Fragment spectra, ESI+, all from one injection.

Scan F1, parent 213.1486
{53.0394, 30}
{55.0187, 160} = C3H3O+
{55.0551, 868} = C4H7+
{59.0499, 30}
{67.0550, 325} = C5H7+
{69.0344, 94} = C4H5O+
{69.0707, 136} = C5H9+
{71.0499, 778} = C4H7O+
{79.0549, 232} = C6H7+
{81.0705, 332} = C6H9+
{83.0498, 63} = C5H7O+
{83.0862, 467} = C6H11+
{85.0654, 78} = C5H9O+
{87.0446, 127} = C4H7O2+
{91.0548, 93} = C7H7+
{93.0704, 214} = C7H9+
{95.0860, 122} = C7H11+
{97.0653, 999} = C6H9O+
{97.1017, 673} = C7H13+
{105.0701, 43} = C8H9+
{107.0859, 263} = C8H11+
{109.1015, 167} = C8H13+
{111.0807, 43} = C7H11O+
{117.0701, 45} = C9H9+ (loss of C3H12O3)
{121.1012, 37}
{125.0962, 399} = C8H13O+ (loss of C4H8O2)
{131.0854, 42} = C10H11+ (loss of C2H10O3)
{133.1015, 52} = C10H13+ (loss of C2H8O3)
{135.0806, 70} = C9H11O+ (loss of C3H10O2)
{135.1170, 71} = C10H15+ (loss of C2H6O3)
{149.1326, 59} = C11H17+ (loss of CH2O2 + H2O)
{159.1169, 53} = C12H15+ (loss of 3 H2O)
{177.1273, 72} = C12H17O+ (loss of 2 H2O)
{189.1122, 72}
{195.1379, 418} = C12H19O2+ (loss of H2O)
{213.1483, 954} = precursor
Composition C12H21O3+; not identified further. (p = 1.00). CE 27.5.

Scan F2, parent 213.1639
{55.0553, 32} = C4H7+
{57.0707, 36} = C4H9+
{69.0708, 89} = C5H9+
{79.0550, 64} = C6H7+
{81.0705, 21}
{83.0862, 42} = C6H11+
{91.0548, 79} = C7H7+
{93.0705, 64} = C7H9+
{95.0861, 24}
{103.0547, 22}
{105.0703, 751} = C8H9+
{107.0860, 58} = C8H11+
{117.0706, 37} = C9H9+ (loss of C7H12)
{119.0859, 581} = C9H11+ (loss of C7H10)
{121.1013, 110} = C9H13+ (loss of C7H8)
{128.0623, 95} = C10H8+•
{129.0703, 78} = C10H9+ (loss of C6H12)
{131.0859, 29}
{133.1013, 75} = C10H13+ (loss of C6H8)
{141.0693, 35} = C11H9+ (loss of C5H12)
{142.0779, 184} = C11H10+•
{143.0856, 409} = C11H11+ (loss of C5H10)
{145.1014, 37} = C11H13+ (loss of C5H8)
{155.0857, 40} = C12H11+ (loss of C4H10)
{156.0935, 187} = C12H12+•
{157.1014, 615} = C12H13+ (loss of C4H8)
{158.1073, 29}
{169.1012, 56} = C13H13+ (loss of C3H8)
{170.1094, 54}
{171.1170, 500} = C13H15+ (loss of C3H6)
{172.1214, 24}
{183.1172, 83} = C14H15+ (loss of C2H6)
{184.1252, 34}
{185.1326, 69} = C14H17+ (loss of C2H4)
{198.1404, 62}
{213.1639, 999} = precursor
Composition C16H21+; not identified further. (p = 1.00). CE 27.5.

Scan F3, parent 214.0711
{53.0030, 42} = C3HO+
{55.0188, 108} = C3H3O+
{67.0549, 32}
{69.0343, 71} = C4H5O+
{70.0659, 39}
{79.0551, 31}
{81.0342, 38}
{83.0134, 346} = C4H3O2+
{84.0452, 33}
{85.0292, 45} = C4H5O2+
{86.0607, 959} = C4H8NO+
{87.0447, 90} = C4H7O2+
{94.0656, 48} = C6H8N+
{95.0499, 73} = C6H7O+
{98.0607, 115} = C5H8NO+
{109.0654, 31}
{111.0081, 999} = C5H3O3+
{112.0399, 55} = C5H6NO2+
{113.0602, 40} = C6H9O2+
{122.0604, 34}
{132.9584, 96}
{137.0603, 31}
{140.0343, 44} = C6H6NO3+ (loss of C3H6O2)
{140.0706, 100} = C7H10NO2+ (loss of C2H2O3)
{150.0550, 40} = C8H8NO2+ (loss of CH2O2 + H2O)
{150.0915, 93}
{150.9689, 182}
{151.0754, 69}
{155.0704, 169} = C8H11O3+ (loss of CHNO2)
{164.0709, 56}
{168.0658, 261} = C8H10NO3+ (loss of CH2O2)
{168.1022, 144}
{178.0501, 114} = C9H8NO3+ (loss of 2 H2O)
{191.9717, 64}
{196.0606, 845} = C9H10NO4+ (loss of H2O)
{196.0976, 42}
Ion C9H12NO5+, likely [M+H]+ of C9H11NO5; structure open. (p = 0.95). CE 27.5.

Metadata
Study organism: Lygodium japonicum
Mass spectrometer: Q Exactive
Data set: Reference metabolome of Lygodium japonicum, several tissues, redundant spectra removed
